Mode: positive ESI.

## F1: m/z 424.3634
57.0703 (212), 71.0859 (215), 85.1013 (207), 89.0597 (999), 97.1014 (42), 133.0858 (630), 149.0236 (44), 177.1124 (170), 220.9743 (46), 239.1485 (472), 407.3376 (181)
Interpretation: [M+NH4]+ of C22H46O6: Laureth-5, CCCCCCCCCCCCOCCOCCOCCOCCOCCO, or an isomer much like it. Likely class: Organooxygen compounds. Confidence 0.93. Eluted at 10.8 min.
Peak formulas, by exact mass: 57.0703 C4H9+; 71.0859 C5H11+; 85.1013 C6H13+; 97.1014 C7H13+; 239.1485 C10H23O6+ (C12H27N lost); 407.3376 C22H47O6+ (NH3 lost)
Structure candidates for C22H46O6 [M+NH4]+, most likely first: Laureth-5, CCCCCCCCCCCCOCCOCCOCCOCCOCCO (0.34); CCCCCC(C)CCCCCOCCOCCOCCOCCOCCO (0.07); CCCCCCCCC(C)CCOCCOCCOCCOCCOCCO (0.06); CCCCCCC(C)CCCCOCCOCCOCCOCCOCCO (0.03); other (0.50)

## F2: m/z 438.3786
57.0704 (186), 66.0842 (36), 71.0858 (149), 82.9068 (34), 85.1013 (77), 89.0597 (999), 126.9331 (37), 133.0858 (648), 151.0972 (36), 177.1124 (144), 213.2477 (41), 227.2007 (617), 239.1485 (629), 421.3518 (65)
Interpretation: C23H52NO6+; most likely C23H48O6 as [M+NH4]+. No structure assigned. Likely class: Organooxygen compounds. Confidence 0.93. Eluted at 10.8 min.
Peak formulas, by exact mass: 57.0704 C4H9+; 71.0858 C5H11+; 85.1013 C6H13+; 227.2007 C14H27O2+; 239.1485 C10H23O6+ (C13H29N lost); 421.3518 C23H49O6+ (NH3 lost)
Structure candidates for C23H48O6 [M+NH4]+, most likely first: 2-[2-[2-[2-(2-tridecoxyethoxy)ethoxy]ethoxy]ethoxy]ethanol, CCCCCCCCCCCCCOCCOCCOCCOCCOCCO (0.45); other (0.55)

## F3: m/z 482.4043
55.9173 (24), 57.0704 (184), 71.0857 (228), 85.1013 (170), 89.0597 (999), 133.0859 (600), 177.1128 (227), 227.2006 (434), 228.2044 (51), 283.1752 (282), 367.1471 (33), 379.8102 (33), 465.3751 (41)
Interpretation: C25H56NO7+; most likely C25H52O7 as [M+NH4]+. No structure assigned. Likely class: Organooxygen compounds. Confidence 0.92. Eluted at 10.8 min.
Peak formulas, by exact mass: 57.0704 C4H9+; 71.0857 C5H11+; 85.1013 C6H13+; 227.2006 C14H27O2+; 283.1752 C12H27O7+ (C13H29N lost)
Structure candidates for C25H52O7 [M+NH4]+, most likely first: CCCCCCCCCCCCCOCCOCCOCCOCCOCCOCCO (0.30); CC(C)CCCCCCCCCCOCCOCCOCCOCCOCCOCCO (0.09); other (0.61)

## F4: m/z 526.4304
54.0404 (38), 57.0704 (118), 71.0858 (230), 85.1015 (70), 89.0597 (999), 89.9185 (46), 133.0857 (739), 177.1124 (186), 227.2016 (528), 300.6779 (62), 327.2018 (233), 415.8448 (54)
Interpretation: C27H60NO8+; most likely C27H56O8 as [M+NH4]+. No structure assigned. Likely class: Organooxygen compounds. Confidence 0.94. Eluted at 10.8 min.
Peak formulas, by exact mass: 57.0704 C4H9+; 71.0858 C5H11+; 85.1015 C6H13+; 227.2016 C14H27O2+; 327.2018 C14H31O8+ (C13H29N lost)
Structure candidates for C27H56O8 [M+NH4]+, most likely first: CCCCCCCCCCCCCOCCOCCOCCOCCOCCOCCOCCO (0.45); CC(C)CCCCCCCCCCOCCOCCOCCOCCOCCOCCOCCO (0.06); other (0.49)

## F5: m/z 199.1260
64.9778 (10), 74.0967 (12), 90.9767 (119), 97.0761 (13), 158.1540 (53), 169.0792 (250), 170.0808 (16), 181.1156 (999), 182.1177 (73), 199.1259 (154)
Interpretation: Unknown. Eluted at 11.0 min.

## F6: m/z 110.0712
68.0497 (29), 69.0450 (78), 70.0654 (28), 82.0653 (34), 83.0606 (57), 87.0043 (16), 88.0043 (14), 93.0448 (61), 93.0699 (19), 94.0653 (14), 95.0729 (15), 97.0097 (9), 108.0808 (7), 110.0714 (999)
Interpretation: The ion is C5H8N3+. Confidence 1.00. Eluted at 11.1 min.
Peak formulas, by exact mass: 68.0497 C4H6N+ (CH2N2 lost); 69.0450 C3H5N2+ (C2H3N lost); 70.0654 C4H8N+ (CN2 lost); 83.0606 C4H7N2+ (HCN lost); 93.0448 C5H5N2+ (NH3 lost); 110.0714 C5H8N3+ precursor

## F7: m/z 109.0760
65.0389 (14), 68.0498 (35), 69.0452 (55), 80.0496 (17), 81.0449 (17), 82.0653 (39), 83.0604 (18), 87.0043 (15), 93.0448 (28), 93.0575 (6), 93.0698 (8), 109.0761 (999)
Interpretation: The ion is C6H9N2+. Confidence 1.00. Eluted at 11.1 min.
Peak formulas, by exact mass: 65.0389 C5H5+ (CH4N2 lost); 68.0498 C4H6N+ (C2H3N lost); 69.0452 C3H5N2+ (C3H4 lost); 80.0496 C5H6N+ (CH3N lost); 81.0449 C4H5N2+ (C2H4 lost); 82.0653 C5H8N+ (HCN lost); 83.0604 C4H7N2+ (C2H2 lost); 93.0448 C5H5N2+ (CH4 lost); 93.0575 C6H7N+•; 109.0761 C6H9N2+ precursor

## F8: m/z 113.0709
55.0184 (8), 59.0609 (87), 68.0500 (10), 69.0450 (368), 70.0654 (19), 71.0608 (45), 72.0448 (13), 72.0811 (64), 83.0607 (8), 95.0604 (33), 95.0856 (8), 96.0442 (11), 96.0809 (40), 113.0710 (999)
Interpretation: C5H9N2O+; most likely C5H8N2O as [M+H]+. No structure assigned. Confidence 0.82. Eluted at 11.1 min.
Peak formulas, by exact mass: 59.0609 C2H7N2+ (C3H2O lost); 69.0450 C3H5N2+ (C2H4O lost); 70.0654 C4H8N+ (HNCO lost); 71.0608 C3H7N2+ (C2H2O lost); 95.0604 C5H7N2+ (H2O lost); 113.0710 C5H9N2O+ precursor
Structure candidates for C5H8N2O [M+H]+, most likely first: OCCn1ccnc1 (0.14); other (0.86)

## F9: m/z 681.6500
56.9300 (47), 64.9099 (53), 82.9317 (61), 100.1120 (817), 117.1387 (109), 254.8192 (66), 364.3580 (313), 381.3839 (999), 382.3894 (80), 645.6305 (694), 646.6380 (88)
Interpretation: C42H85N2O4+; most likely C42H84N2O4 as [M+H]+. No structure assigned. Likely class: Fatty Acyls. Confidence 0.98. Eluted at 11.2 min.
Peak formulas, by exact mass: 100.1120 C6H14N+; 117.1387 C6H17N2+; 364.3580 C24H46NO+; 381.3839 C24H49N2O+; 645.6305 C42H81N2O2+ (2 H2O lost)
Structure candidates for C42H84N2O4 [M+H]+, most likely first: CCCCCCC(O)CCCCCCCCCCC(=O)NCCCCCCNC(=O)CCCCCCCCCCC(O)CCCCCC (0.30); other (0.70)

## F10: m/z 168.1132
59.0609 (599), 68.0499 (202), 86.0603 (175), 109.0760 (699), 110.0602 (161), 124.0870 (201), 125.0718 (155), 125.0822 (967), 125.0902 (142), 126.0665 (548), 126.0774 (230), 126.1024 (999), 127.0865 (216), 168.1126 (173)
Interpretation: The ion is C8H14N3O+. Confidence 0.96. Eluted at 11.2 min.
Peak formulas, by exact mass: 59.0609 C2H7N2+ (C6H7NO lost); 68.0499 C4H6N+ (C4H8N2O lost); 86.0603 C4H8NO+ (C4H6N2 lost); 109.0760 C6H9N2+ (C2H5NO lost); 110.0602 C6H8NO+ (C2H6N2 lost); 124.0870 C6H10N3+ (C2H4O lost); 125.0718 C6H9N2O+ (C2H5N lost); 126.0665 C5H8N3O+ (C3H6 lost); 126.1024 C6H12N3+ (C2H2O lost); 127.0865 C6H11N2O+ (C2H3N lost); 168.1126 C8H14N3O+ precursor

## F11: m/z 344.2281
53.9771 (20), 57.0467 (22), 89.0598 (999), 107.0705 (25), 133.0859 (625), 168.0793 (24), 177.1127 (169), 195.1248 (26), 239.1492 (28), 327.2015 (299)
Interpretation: [M+NH4]+ of C14H30O8: heptaethylene glycol, OCCOCCOCCOCCOCCOCCOCCO, or an isomer much like it. Likely class: Organooxygen compounds. Confidence 0.98. Eluted at 11.3 min.
Peak formulas, by exact mass: 89.0598 C4H9O2+; 133.0859 C6H13O3+; 177.1127 C8H17O4+ (C6H17NO4 lost); 327.2015 C14H31O8+ (NH3 lost)
Structure candidates for C14H30O8 [M+NH4]+, most likely first: heptaethylene glycol, OCCOCCOCCOCCOCCOCCOCCO (0.48); other (0.52)

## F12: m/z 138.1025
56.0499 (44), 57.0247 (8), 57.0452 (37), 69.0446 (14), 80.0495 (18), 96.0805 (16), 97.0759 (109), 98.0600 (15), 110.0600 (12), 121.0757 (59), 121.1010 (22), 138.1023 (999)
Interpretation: The ion is C7H12N3+. Confidence 1.00. Eluted at 11.3 min.
Peak formulas, by exact mass: 56.0499 C3H6N+ (C4H6N2 lost); 57.0452 C2H5N2+ (C5H7N lost); 69.0446 C3H5N2+ (C4H7N lost); 80.0495 C5H6N+ (C2H6N2 lost); 96.0805 C6H10N+ (CH2N2 lost); 97.0759 C5H9N2+ (C2H3N lost); 121.0757 C7H9N2+ (NH3 lost); 138.1023 C7H12N3+ precursor

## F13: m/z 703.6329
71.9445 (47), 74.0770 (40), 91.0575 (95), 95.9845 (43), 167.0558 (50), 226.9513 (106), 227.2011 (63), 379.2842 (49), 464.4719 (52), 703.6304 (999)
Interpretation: No confident match or formula. Eluted at 11.3 min.

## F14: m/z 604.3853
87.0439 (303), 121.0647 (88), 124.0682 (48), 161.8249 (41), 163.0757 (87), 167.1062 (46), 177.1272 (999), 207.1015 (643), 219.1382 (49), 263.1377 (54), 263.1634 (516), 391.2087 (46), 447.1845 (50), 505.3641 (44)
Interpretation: [M+NH4]+ of C34H50O8: Cc1cc(CCC(=O)OCCOCCOCCOC(=O)CCc2cc(C)c(O)c(C(C)(C)C)c2)cc(C(C)(C)C)c1O, or an isomer much like it. Likely class: Benzene and substituted derivatives. Confidence 0.92. Eluted at 11.7 min.
Peak formulas, by exact mass: 87.0439 C4H7O2+; 121.0647 C8H9O+; 163.0757 C10H11O2+; 167.1062 C10H15O2+; 177.1272 C12H17O+; 207.1015 C12H15O3+; 219.1382 C14H19O2+; 263.1634 C16H23O3+
Structure candidates for C34H50O8 [M+NH4]+, most likely first: Cc1cc(CCC(=O)OCCOCCOCCOC(=O)CCc2cc(C)c(O)c(C(C)(C)C)c2)cc(C(C)(C)C)c1O (0.42); other (0.58)

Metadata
MS platform: Q Exactive
Run type: blank
Method: C18 Polar column, Q Exactive, LC-MS/MS
Study: NIST 1950 Serum SRM serial dilution analyzed with Feature Based Molecular Networking
Keywords: Benchmark
